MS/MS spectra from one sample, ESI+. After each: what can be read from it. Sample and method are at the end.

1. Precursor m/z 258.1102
pico m/z 104.1070, int. 999 C5H14NO+
pico m/z 258.1100, int. 122 C8H21NO6P+ precursor
pico m/z 124.9999, int. 110 C2H6O4P+
pico m/z 184.0734, int. 77 C5H15NO4P+ (C3H6O2 lost)
pico m/z 86.0966, int. 72 C5H12N+
pico m/z 140.0682, int. 38
pico m/z 60.0812, int. 30 C3H10N+
pico m/z 105.1103, int. 25
Result: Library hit: Glycero-3-phosphocholine; C8H20NO6P; [M+H]+; C[N+](C)(C)CCOP(=O)([O-])OCC(O)CO. Stereochemistry is not determined. Belongs to Glycerophospholipids. Retention time: 15 s.

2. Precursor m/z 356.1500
pico m/z 184.0733, int. 999 C9H12O4+•
pico m/z 104.1070, int. 598 C5H14NO+
pico m/z 86.0965, int. 153 C5H12N+
pico m/z 356.1469, int. 110 C20H22NO5+ precursor
pico m/z 124.9998, int. 64
pico m/z 60.0812, int. 44 C3H10N+
pico m/z 173.0807, int. 39
pico m/z 99.0439, int. 34
pico m/z 71.0495, int. 33
pico m/z 338.1354, int. 27
Result: Formula C20H21NO5 ([M+H]+), rings plus double bonds: 11. No structure assigned. Retention time: 22 s.

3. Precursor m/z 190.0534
pico m/z 190.0533, int. 999 C7H12NO3S+ precursor
pico m/z 144.0481, int. 521 C6H10NOS+ (CH2O2 lost)
pico m/z 98.0600, int. 508 C5H8NO+ (C2H4O2S lost)
pico m/z 126.0371, int. 499 C6H8NS+ (CH2O2 + H2O lost)
pico m/z 86.0059, int. 490 C3H4NS+
pico m/z 86.0965, int. 291 C5H12N+
pico m/z 172.0427, int. 217 C7H10NO2S+ (H2O lost)
pico m/z 132.0115, int. 209 C4H6NO2S+ (C3H6O lost)
pico m/z 145.0319, int. 199 C6H9O2S+ (CH3NO lost)
pico m/z 172.9521, int. 189
pico m/z 132.1022, int. 189
pico m/z 86.0602, int. 188 C4H8NO+
pico m/z 162.0584, int. 181 C6H12NO2S+ (CO lost)
pico m/z 105.0004, int. 175 C3H5O2S+ (C4H7NO lost)
Result: The ion is C7H12NO3S+. Class: Carboxylic acids and derivatives. (p = 0.99). Retention time: 35 s.

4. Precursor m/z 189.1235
pico m/z 86.0965, int. 999 C5H12N+
pico m/z 132.1019, int. 588 C6H14NO2+ (C2H3NO lost)
pico m/z 98.0599, int. 487 C5H8NO+ (C3H9NO2 lost)
pico m/z 126.0374, int. 360
pico m/z 86.0059, int. 354
pico m/z 144.0478, int. 336
pico m/z 143.1179, int. 295 C7H15N2O+ (CH2O2 lost)
pico m/z 86.0602, int. 257 C4H8NO+
pico m/z 105.0008, int. 117
pico m/z 170.9139, int. 117
pico m/z 162.0585, int. 109
pico m/z 166.9097, int. 105
pico m/z 145.0318, int. 85
pico m/z 86.9903, int. 84
Result: Ion C8H17N2O3+, likely [M+H]+ of C8H16N2O3; structure open. Class: Carboxylic acids and derivatives. (p = 0.97). Retention time: 36 s.
Chance of each structure for C8H16N2O3 [M+H]+: 0.39 Gly-Leu, CC(C)CC(NC(=O)CN)C(=O)O; 0.06 Gly-Ile, CCC(C)C(NC(=O)CN)C(=O)O; 0.55 not listed

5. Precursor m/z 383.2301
pico m/z 127.0865, int. 999 C6H11N2O+
pico m/z 70.0654, int. 715 C4H8N+
pico m/z 155.0815, int. 565 C7H11N2O2+
pico m/z 229.1537, int. 123
pico m/z 162.9375, int. 45
pico m/z 164.9209, int. 42
Result: Ion C18H31N4O5+, likely [M+H]+ of C18H30N4O5; structure open. Class: Polypeptides. (p = 1.00). Retention time: 129 s.
Chance of each structure for C18H30N4O5 [M+H]+: 0.10 CC(C)CC(NC(=O)C1CCCN1C(=O)C1CCCN1C(=O)CN)C(=O)O (in silico); 0.06 CCC(C)C(NC(=O)C1CCCN1C(=O)C1CCCN1C(=O)CN)C(=O)O (in silico); 0.84 not listed

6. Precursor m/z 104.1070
pico m/z 104.1070, int. 999 C5H14NO+ precursor
pico m/z 60.0812, int. 189 C3H10N+ (C2H4O lost)
pico m/z 97.0076, int. 152
pico m/z 58.0656, int. 44 C3H8N+ (C2H6O lost)
pico m/z 78.9973, int. 35
pico m/z 60.9869, int. 22
pico m/z 79.0543, int. 21
pico m/z 99.0033, int. 7
pico m/z 62.9293, int. 6
Result: The ion is C5H14NO+. Class: Organonitrogen compounds. Possibly formed in the source. (p = 1.00). Retention time: 138 s.

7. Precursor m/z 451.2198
pico m/z 120.0808, int. 999 C8H10N+
pico m/z 205.0976, int. 209 C11H13N2O2+
pico m/z 132.1018, int. 183 C6H14NO2+
pico m/z 320.1243, int. 114 C15H18N3O5+
pico m/z 247.1292, int. 97 C10H19N2O5+
pico m/z 86.0967, int. 86 C5H12N+
pico m/z 177.1021, int. 67 C10H13N2O+
pico m/z 246.1822, int. 58 C11H24N3O3+
pico m/z 70.0656, int. 55 C4H8N+
pico m/z 400.3482, int. 49
pico m/z 127.0496, int. 47 C5H7N2O2+
pico m/z 92.0674, int. 45
Result: Ion C21H31N4O7+, likely [M+H]+ of C21H30N4O7; structure open. Class: Polypeptides. (p = 0.96). Retention time: 169 s.
Chance of each structure for C21H30N4O7 [M+H]+: 0.12 CCC(C)C(NC(=O)C(CC(=O)O)NC(=O)CNC(=O)C(N)Cc1ccccc1)C(=O)O (in silico); 0.03 CC(C)CC(NC(=O)C(CC(=O)O)NC(=O)CNC(=O)C(N)Cc1ccccc1)C(=O)O (in silico); 0.85 not listed

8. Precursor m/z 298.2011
pico m/z 128.0708, int. 999 C6H10NO2+
pico m/z 154.0506, int. 276 C7H8NO3+
pico m/z 182.0455, int. 141
pico m/z 108.0450, int. 132 C6H6NO+
pico m/z 252.1433, int. 114
pico m/z 200.0555, int. 94
pico m/z 69.0704, int. 88 C5H9+
pico m/z 93.0704, int. 78 C7H9+
pico m/z 67.0547, int. 71 C5H7+
pico m/z 270.8121, int. 69
pico m/z 84.1179, int. 65
Result: The ion is C16H28NO4+. (p = 0.98). Retention time: 184 s.

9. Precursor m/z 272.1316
pico m/z 272.1311, int. 999 C13H22NO3S+ precursor
pico m/z 254.1209, int. 684 C13H20NO2S+ (H2O lost)
pico m/z 204.1052, int. 459 C9H18NO2S+ (C4H4O lost)
pico m/z 172.0429, int. 419 C7H10NO2S+
pico m/z 226.1265, int. 232 C12H20NOS+ (CH2O2 lost)
pico m/z 187.0788, int. 119 C9H15O2S+ (C4H7NO lost)
pico m/z 188.0377, int. 113 C7H10NO3S+ (C6H12 lost)
pico m/z 228.1055, int. 108 C11H18NO2S+ (C2H4O lost)
pico m/z 68.0499, int. 106 C4H6N+
pico m/z 132.0110, int. 98 C4H6NO2S+
pico m/z 100.1117, int. 87 C6H14N+
pico m/z 172.1154, int. 86 C9H18NS+
pico m/z 182.0998, int. 78 C10H16NS+ (C3H6O3 lost)
pico m/z 58.9955, int. 77 C2H3S+
Result: The ion is C13H22NO3S+. (p = 0.91). Retention time: 190 s.

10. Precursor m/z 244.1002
pico m/z 244.1002, int. 999 C11H18NO3S+ precursor
pico m/z 170.0996, int. 429 C9H16NS+ (C2H2O3 lost)
pico m/z 216.1053, int. 385 C10H18NO2S+ (CO lost)
pico m/z 198.0951, int. 269 C10H16NOS+ (CH2O2 lost)
pico m/z 144.0840, int. 96 C7H14NS+
pico m/z 216.0765, int. 72
pico m/z 172.0870, int. 61
pico m/z 185.0963, int. 54
pico m/z 88.0218, int. 53 C3H6NS+
pico m/z 209.0206, int. 47
pico m/z 193.1254, int. 41
pico m/z 128.1270, int. 39
pico m/z 100.0214, int. 39 C4H6NS+
pico m/z 66.9616, int. 33
Result: Ion C11H18NO3S+, likely [M+H]+ of C11H17NO3S; structure open. (p = 0.74). Retention time: 191 s.

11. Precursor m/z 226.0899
pico m/z 170.0270, int. 999 C7H8NO2S+ (C4H8 lost)
pico m/z 226.0895, int. 423 C11H16NO2S+ precursor
pico m/z 180.0842, int. 254 C10H14NS+ (CH2O2 lost)
pico m/z 124.0215, int. 159 C6H6NS+
pico m/z 142.0325, int. 103 C6H8NOS+ (C5H8O lost)
pico m/z 69.0702, int. 87 C5H9+
pico m/z 112.0215, int. 46 C5H6NS+
pico m/z 203.9397, int. 33
pico m/z 106.9158, int. 24
pico m/z 152.0163, int. 23
pico m/z 127.8631, int. 22
Result: Best ion formula, uncertain: C11H16NO2S+. (p = 0.73). Retention time: 197 s.

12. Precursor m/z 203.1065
pico m/z 203.1069, int. 999 C13H15O2+ precursor
pico m/z 143.0855, int. 468 C11H11+ (C2H4O2 lost)
pico m/z 129.0700, int. 412 C10H9+ (C3H6O2 lost)
pico m/z 157.1017, int. 312 C12H13+ (CH2O2 lost)
pico m/z 175.1122, int. 306 C12H15O+ (CO lost)
pico m/z 185.0963, int. 270 C13H13O+ (H2O lost)
pico m/z 159.0804, int. 150 C11H11O+ (C2H4O lost)
pico m/z 91.0546, int. 127 C7H7+
pico m/z 105.0698, int. 125 C8H9+ (C5H6O2 lost)
pico m/z 119.0851, int. 121 C9H11+ (C4H4O2 lost)
pico m/z 133.0646, int. 110 C9H9O+ (C4H6O lost)
pico m/z 161.0961, int. 99 C11H13O+ (C2H2O lost)
pico m/z 138.0549, int. 86
pico m/z 131.0857, int. 77 C10H11+ (C3H4O2 lost)
Result: The ion is C13H15O2+. (p = 1.00). Retention time: 212 s.

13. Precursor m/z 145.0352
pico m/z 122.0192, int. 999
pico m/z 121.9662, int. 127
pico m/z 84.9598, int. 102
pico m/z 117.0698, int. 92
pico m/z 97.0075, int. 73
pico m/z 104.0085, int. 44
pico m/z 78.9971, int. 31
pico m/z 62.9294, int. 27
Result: No annotation. Retention time: 215 s.

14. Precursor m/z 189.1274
pico m/z 189.1274, int. 999 C13H17O+ precursor
pico m/z 119.0855, int. 271 C9H11+ (C4H6O lost)
pico m/z 105.0699, int. 236 C8H9+ (C5H8O lost)
pico m/z 145.1013, int. 235 C11H13+ (C2H4O lost)
pico m/z 147.0806, int. 182 C10H11O+ (C3H6 lost)
pico m/z 143.0861, int. 181 C11H11+ (C2H6O lost)
pico m/z 171.1167, int. 179 C13H15+ (H2O lost)
pico m/z 129.0703, int. 160 C10H9+ (C3H8O lost)
pico m/z 91.0543, int. 148 C7H7+ (C6H10O lost)
pico m/z 117.0700, int. 147 C9H9+ (C4H8O lost)
pico m/z 161.1327, int. 119 C12H17+ (CO lost)
pico m/z 133.1011, int. 117 C10H13+ (C3H4O lost)
pico m/z 147.1170, int. 96 C11H15+ (C2H2O lost)
pico m/z 161.0964, int. 54 C11H13O+ (C2H4 lost)
Result: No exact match. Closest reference: Dihydrojasmonic Acid, CCCCCC1C(=O)CCC1CC(=O)O ([M+H-2H2O]+ 177.1274), shifted by +12.0000 (+C). Ion formula C13H17O+. Treat the relationship as a lead only. Retention time: 217 s.

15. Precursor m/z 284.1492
pico m/z 111.0804, int. 999 C7H11O+
pico m/z 284.1502, int. 916 C14H22NO5+ precursor
pico m/z 55.0183, int. 450 C3H3O+
pico m/z 137.0959, int. 379 C9H13O+
pico m/z 154.1224, int. 283 C9H16NO+
pico m/z 233.8989, int. 127
pico m/z 55.0548, int. 120 C4H7+
pico m/z 84.0444, int. 105 C4H6NO+
pico m/z 238.1453, int. 81
pico m/z 83.0856, int. 74 C6H11+
pico m/z 91.0539, int. 68 C7H7+
pico m/z 67.0545, int. 68 C5H7+
pico m/z 116.9719, int. 61
Result: Best ion formula, uncertain: C14H22NO5+. (p = 0.74). Retention time: 244 s.

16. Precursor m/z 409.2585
pico m/z 71.0859, int. 999 C5H11+
pico m/z 99.0804, int. 666 C6H11O+
pico m/z 201.1272, int. 451 C14H17O+
pico m/z 117.0699, int. 381 C9H9+
pico m/z 183.1167, int. 342 C14H15+
pico m/z 185.0963, int. 325 C13H13O+
pico m/z 129.0547, int. 302 C6H9O3+
pico m/z 157.1013, int. 289 C12H13+
pico m/z 131.0852, int. 284 C10H11+
pico m/z 161.1322, int. 266 C12H17+
pico m/z 233.1541, int. 214 C15H21O2+
pico m/z 81.0699, int. 196 C6H9+
pico m/z 91.0543, int. 133 C7H7+
pico m/z 299.1993, int. 130
Result: The ion is C23H37O6+. Class: Fatty Acyls. (p = 1.00). Retention time: 247 s.

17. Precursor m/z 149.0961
pico m/z 149.0961, int. 999 C10H13O+ precursor
pico m/z 93.0699, int. 574 C7H9+ (C3H4O lost)
pico m/z 130.9663, int. 373
pico m/z 107.0855, int. 306 C8H11+ (C2H2O lost)
pico m/z 81.0701, int. 288 C6H9+ (C4H4O lost)
pico m/z 107.9504, int. 282
pico m/z 79.0544, int. 266 C6H7+ (C4H6O lost)
pico m/z 89.9399, int. 266
pico m/z 125.9611, int. 257
pico m/z 121.1012, int. 242 C9H13+ (CO lost)
pico m/z 67.0547, int. 158 C5H7+ (C5H6O lost)
pico m/z 91.0541, int. 135 C7H7+ (C3H6O lost)
pico m/z 55.0183, int. 132 C3H3O+ (C7H10 lost)
pico m/z 107.0491, int. 112 C7H7O+ (C3H6 lost)
Result: The ion is C10H13O+. (p = 1.00). Retention time: 248 s.
Chance of each structure for C10H14O2 [M+H-H2O]+: 0.04 4-cyclohexa-1,5-dien-1-ylbutanoic acid, O=C(O)CCCC1=CCCC=C1; 0.96 not listed

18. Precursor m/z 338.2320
pico m/z 85.0286, int. 999 C4H5O2+
pico m/z 338.2334, int. 364 C19H32NO4+ precursor
pico m/z 209.1326, int. 332 C16H17+
pico m/z 67.0546, int. 135 C5H7+
pico m/z 227.1434, int. 135 C16H19O+
pico m/z 93.0701, int. 121 C7H9+
pico m/z 319.2414, int. 117
pico m/z 149.1325, int. 107 C11H17+
pico m/z 81.0701, int. 97 C6H9+
pico m/z 279.1591, int. 97 C16H23O4+ (C3H9N lost)
pico m/z 107.0853, int. 76 C8H11+
pico m/z 199.1109, int. 65
pico m/z 78.9136, int. 62
pico m/z 160.1186, int. 60
Result: The ion is C19H32NO4+. Class: Fatty Acyls. (p = 1.00). Retention time: 257 s.

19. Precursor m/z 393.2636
pico m/z 93.0699, int. 999 C7H9+
pico m/z 79.0544, int. 978 C6H7+
pico m/z 81.0700, int. 899 C6H9+
pico m/z 95.0856, int. 478 C7H11+
pico m/z 133.1009, int. 472 C10H13+
pico m/z 117.0701, int. 416 C9H9+
pico m/z 129.0548, int. 414 C6H9O3+
pico m/z 105.0702, int. 396 C8H9+
pico m/z 71.0858, int. 387 C5H11+
pico m/z 69.0704, int. 384 C5H9+
pico m/z 159.0797, int. 365 C11H11O+
pico m/z 107.0855, int. 350 C8H11+
pico m/z 283.2058, int. 337 C20H27O+
pico m/z 85.0649, int. 329 C5H9O+
Result: The ion is C23H37O5+. (p = 0.99). Retention time: 264 s.

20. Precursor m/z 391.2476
pico m/z 129.0545, int. 999 C6H9O3+
pico m/z 391.2502, int. 818 C23H35O5+ precursor
pico m/z 131.0855, int. 721 C10H11+
pico m/z 299.2001, int. 619 C20H27O2+ (C3H8O3 lost)
pico m/z 111.0441, int. 616 C6H7O2+
pico m/z 93.0698, int. 585 C7H9+
pico m/z 91.0542, int. 582 C7H7+
pico m/z 105.0699, int. 558 C8H9+
pico m/z 67.0546, int. 535 C5H7+
pico m/z 81.0701, int. 531 C6H9+
pico m/z 169.1017, int. 494 C13H13+
pico m/z 187.1118, int. 482 C13H15O+
pico m/z 145.1014, int. 481 C11H13+
pico m/z 173.0962, int. 295 C12H13O+
Result: The ion is C23H35O5+. (p = 0.99). Retention time: 268 s.

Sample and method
Source: Mus musculus
Mass spectrometer: Q Exactive
Run details: sex: female; extract: methanol-water (1:1); material: kidney; method: C18 reverse phase, positive ESI, Q Exactive
Study: ABX 3D Mouse Plates 17-21
Keywords: Antibiotics, mouse models
Accession: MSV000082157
